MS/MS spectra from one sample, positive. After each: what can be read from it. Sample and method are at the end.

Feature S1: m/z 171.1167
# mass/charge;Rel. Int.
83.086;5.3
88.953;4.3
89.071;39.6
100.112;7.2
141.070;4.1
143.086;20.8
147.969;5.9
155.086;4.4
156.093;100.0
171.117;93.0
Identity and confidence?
Ion formula C13H15+; adduct and structure open. Retention 346 s.
Peaks:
  83.086 C6H11+ (C7H4 lost)
  141.070 C11H9+ (C2H6 lost)
  143.086 C11H11+ (C2H4 lost)
  155.086 C12H11+ (CH4 lost)
  156.093 C12H12+•
  171.117 C13H15+ (precursor)

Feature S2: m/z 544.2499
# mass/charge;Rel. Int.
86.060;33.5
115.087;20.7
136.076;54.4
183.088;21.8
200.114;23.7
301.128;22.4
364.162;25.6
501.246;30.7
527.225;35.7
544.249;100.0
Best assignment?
Likely formula C25H33N7O7 ([M+H]+, ion C25H34N7O7+). Retention 102 s.
Ranked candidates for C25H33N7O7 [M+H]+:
  0.15 N=C(N)NCCCC(NC(N)=O)C(=O)NC(Cc1ccc(O)cc1)C(=O)NC(Cc1ccc(O)cc1)C(=O)O (in silico)
  0.85 none of these
Peaks:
  86.060 C4H8NO+
  115.087 C5H11N2O+
  136.076 C8H10NO+
  183.088 C7H11N4O2+
  200.114 C7H14N5O2+
  364.162 C16H22N5O5+
  501.246 C24H33N6O6+ (HNCO lost)
  527.225 C25H31N6O7+ (NH3 lost)
  544.249 C25H34N7O7+ (precursor)

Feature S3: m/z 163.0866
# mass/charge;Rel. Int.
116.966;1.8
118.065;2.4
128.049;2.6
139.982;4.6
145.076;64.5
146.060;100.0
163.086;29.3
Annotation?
Ion formula C9H11N2O+; adduct and structure open. Retention 43 s.
Peaks:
  145.076 C9H9N2+ (H2O lost)
  146.060 C9H8NO+ (NH3 lost)
  163.086 C9H11N2O+ (precursor)

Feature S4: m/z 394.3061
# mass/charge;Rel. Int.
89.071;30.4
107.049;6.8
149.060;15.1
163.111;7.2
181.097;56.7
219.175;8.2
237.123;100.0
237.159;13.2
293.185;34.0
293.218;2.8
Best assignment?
Best ion formula, uncertain: C22H40N3O3+. Retention 254 s.
Peaks:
  89.071 C3H9N2O+
  107.049 C7H7O+
  149.060 C9H9O2+
  163.111 C11H15O+
  181.097 C9H13N2O2+
  219.175 C15H23O+
  237.123 C12H17N2O3+
  237.159 C13H21N2O2+
  293.185 C16H25N2O3+

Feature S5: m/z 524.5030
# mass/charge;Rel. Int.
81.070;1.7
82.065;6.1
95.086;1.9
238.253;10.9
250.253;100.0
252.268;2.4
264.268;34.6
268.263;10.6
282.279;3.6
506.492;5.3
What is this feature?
Cer 33:1;O2, C33H65NO3, [M+H]+; ceramide by its class-specific fragments. Retention 495 s.
Peaks:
  82.065 C5H8N+
  238.253 C16H32N+
  250.253 C17H32N+
  264.268 C18H34N+
  268.263 C17H34NO+
  506.492 C33H64NO2+ (H2O lost)

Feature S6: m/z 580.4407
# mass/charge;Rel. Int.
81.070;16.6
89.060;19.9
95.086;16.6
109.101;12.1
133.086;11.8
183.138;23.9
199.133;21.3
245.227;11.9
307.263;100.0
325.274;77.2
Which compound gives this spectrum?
Likely formula C30H58O9 ([M+NH4]+, ion C30H62NO9+). Retention 353 s.
Ranked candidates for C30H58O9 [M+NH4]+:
  0.09 CCCCCCC(O)CC=CCCCCCCCC(=O)OCCOCCOCCOCCOCCOCCO (in silico)
  0.03 CCCCCCCCC1OC1CCCCCCCC(=O)OCCOCCOCCOCCOCCOCCO (in silico)
  0.88 none of these
Peaks:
  81.070 C6H9+
  89.060 C4H9O2+
  95.086 C7H11+
  109.101 C8H13+
  133.086 C6H13O3+
  183.138 C11H19O2+
  199.133 C11H19O3+
  245.227 C18H29+
  307.263 C20H35O2+

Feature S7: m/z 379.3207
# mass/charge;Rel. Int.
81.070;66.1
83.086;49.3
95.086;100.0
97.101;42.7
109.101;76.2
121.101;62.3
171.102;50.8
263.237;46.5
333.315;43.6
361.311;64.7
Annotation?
Ion formula C24H43O3+; adduct and structure open. Retention 406 s.
Peaks:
  81.070 C6H9+
  83.086 C6H11+
  95.086 C7H11+
  97.101 C7H13+
  109.101 C8H13+
  121.101 C9H13+
  171.102 C9H15O3+
  263.237 C18H31O+
  333.315 C23H41O+ (CH2O2 lost)
  361.311 C24H41O2+ (H2O lost)

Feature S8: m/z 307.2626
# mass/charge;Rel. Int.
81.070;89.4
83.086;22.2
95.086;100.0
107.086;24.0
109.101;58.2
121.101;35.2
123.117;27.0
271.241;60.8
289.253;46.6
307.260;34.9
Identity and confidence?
Likely formula C20H34O2 ([M+H]+, ion C20H35O2+). Retention 403 s.
Peaks:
  81.070 C6H9+
  83.086 C6H11+
  95.086 C7H11+
  107.086 C8H11+
  109.101 C8H13+
  121.101 C9H13+
  123.117 C9H15+
  271.241 C20H31+ (2 H2O lost)
  289.253 C20H33O+ (H2O lost)
  307.260 C20H35O2+ (precursor)

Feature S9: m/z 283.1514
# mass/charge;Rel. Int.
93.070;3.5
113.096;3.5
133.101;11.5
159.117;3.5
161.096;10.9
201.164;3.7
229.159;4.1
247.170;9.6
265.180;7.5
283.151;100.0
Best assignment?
Ion formula C13H24NaO5+; adduct and structure open. This ion alone may not settle the call. Retention 181 s.
Peaks:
  93.070 C7H9+
  113.096 C7H13O+
  133.101 C10H13+
  159.117 C12H15+
  161.096 C11H13O+
  283.151 C13H24NaO5+ (precursor)

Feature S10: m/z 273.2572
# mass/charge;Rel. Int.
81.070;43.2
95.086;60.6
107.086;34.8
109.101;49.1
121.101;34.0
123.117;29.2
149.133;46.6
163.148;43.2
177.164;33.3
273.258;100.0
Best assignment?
Ion formula C20H33+; adduct and structure open. Retention 375 s.
Peaks:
  81.070 C6H9+
  95.086 C7H11+
  107.086 C8H11+
  109.101 C8H13+
  121.101 C9H13+
  123.117 C9H15+
  149.133 C11H17+
  163.148 C12H19+
  177.164 C13H21+ (C7H12 lost)
  273.258 C20H33+ (precursor)

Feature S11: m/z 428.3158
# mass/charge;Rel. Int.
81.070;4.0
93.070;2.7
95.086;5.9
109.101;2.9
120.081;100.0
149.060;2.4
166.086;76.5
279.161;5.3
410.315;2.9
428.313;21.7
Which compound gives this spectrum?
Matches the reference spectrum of FA 18:2 amide of phenylalanine: C27H41NO3, ion [M+H]+. Retention 383 s.
Peaks:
  81.070 C6H9+
  93.070 C7H9+
  95.086 C7H11+
  109.101 C8H13+
  120.081 C8H10N+
  149.060 C9H9O2+
  166.086 C9H12NO2+
  428.313 C27H42NO3+ (precursor)

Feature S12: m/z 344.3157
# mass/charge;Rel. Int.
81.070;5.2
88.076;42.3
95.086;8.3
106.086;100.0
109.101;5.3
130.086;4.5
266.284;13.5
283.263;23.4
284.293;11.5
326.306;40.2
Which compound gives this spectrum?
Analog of Lauryl diethanolamide (CCCCCCCCCCCC(=O)N(CCO)CCO); mass difference +56.0626, +C4H8. Ion C20H42NO3+, neutral C20H41NO3. The link is tentative. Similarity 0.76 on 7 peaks. Retention 344 s.
Peaks:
  81.070 C6H9+
  88.076 C4H10NO+
  95.086 C7H11+
  106.086 C4H12NO2+
  109.101 C8H13+
  283.263 C18H35O2+ (C2H7NO lost)
  326.306 C20H40NO2+ (H2O lost)

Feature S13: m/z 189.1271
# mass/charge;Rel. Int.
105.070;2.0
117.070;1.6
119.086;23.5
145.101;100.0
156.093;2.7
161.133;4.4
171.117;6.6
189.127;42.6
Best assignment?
Ion formula C13H17O+; adduct and structure open. Retention 346 s.
Peaks:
  119.086 C9H11+ (C4H6O lost)
  145.101 C11H13+ (C2H4O lost)
  161.133 C12H17+ (CO lost)
  171.117 C13H15+ (H2O lost)
  189.127 C13H17O+ (precursor)

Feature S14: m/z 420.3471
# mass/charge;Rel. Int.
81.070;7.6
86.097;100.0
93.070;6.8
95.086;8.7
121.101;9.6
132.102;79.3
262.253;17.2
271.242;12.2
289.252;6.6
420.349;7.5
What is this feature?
Likely formula C26H45NO3 ([M+H]+, ion C26H46NO3+). Retention 402 s.
Peaks:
  81.070 C6H9+
  86.097 C5H12N+
  93.070 C7H9+
  95.086 C7H11+
  121.101 C9H13+
  132.102 C6H14NO2+
  262.253 C18H32N+
  271.242 C20H31+
  289.252 C20H33O+
  420.349 C26H46NO3+ (precursor)

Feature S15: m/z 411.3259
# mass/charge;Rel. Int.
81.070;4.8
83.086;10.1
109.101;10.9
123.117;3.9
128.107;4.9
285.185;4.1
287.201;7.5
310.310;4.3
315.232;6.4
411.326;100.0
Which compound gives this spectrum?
Likely formula C28H42O2 ([M+H]+, ion C28H43O2+). Likely class: Steroids and steroid derivatives. Retention 416 s.
Ranked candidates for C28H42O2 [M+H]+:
  0.22 CC(C)C(C)C=CC(C)C1CCC2=C3C(=O)C=C4CC(O)CCC4(C)C3CCC21C
  0.03 CC(C)C(C)C=CC(C)C1CCC2C3=CC=C4CC(O)CCC4(C)C3C(=O)CC21C
  0.75 none of these
Peaks:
  81.070 C6H9+
  83.086 C6H11+
  109.101 C8H13+
  123.117 C9H15+
  285.185 C19H25O2+
  287.201 C19H27O2+
  315.232 C21H31O2+ (C7H12 lost)
  411.326 C28H43O2+ (precursor)

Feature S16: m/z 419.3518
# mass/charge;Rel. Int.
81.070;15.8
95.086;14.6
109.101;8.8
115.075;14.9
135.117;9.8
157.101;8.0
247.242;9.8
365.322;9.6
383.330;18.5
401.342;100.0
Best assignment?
Likely formula C27H46O3 ([M+H]+, ion C27H47O3+). Retention 396 s.
Peaks:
  81.070 C6H9+
  95.086 C7H11+
  109.101 C8H13+
  115.075 C6H11O2+
  135.117 C10H15+
  157.101 C12H13+
  247.242 C18H31+
  365.322 C27H41+ (3 H2O lost)
  383.330 C27H43O+ (2 H2O lost)
  401.342 C27H45O2+ (H2O lost)

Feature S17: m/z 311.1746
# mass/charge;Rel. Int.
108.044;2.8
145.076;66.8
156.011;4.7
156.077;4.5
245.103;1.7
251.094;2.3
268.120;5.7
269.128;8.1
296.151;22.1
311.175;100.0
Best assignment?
Ion C19H23N2O2+; neutral C19H22N2O2, RDBE 10; structure open. Retention 183 s.
Peaks:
  108.044 C6H6NO+
  145.076 C9H9N2+
  269.128 C16H17N2O2+ (C3H6 lost)
  296.151 C18H20N2O2+•
  311.175 C19H23N2O2+ (precursor)

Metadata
Organism: Homo sapiens
Acquired on: Q Exactive
Preparation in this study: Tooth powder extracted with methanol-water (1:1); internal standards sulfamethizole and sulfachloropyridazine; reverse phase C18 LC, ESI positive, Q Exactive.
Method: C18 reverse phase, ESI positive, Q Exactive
Clinical group: no disease reported
Material: tooth powder
Extract: methanol-water (1:1)
Data set: phase2 1000 teeth
Repository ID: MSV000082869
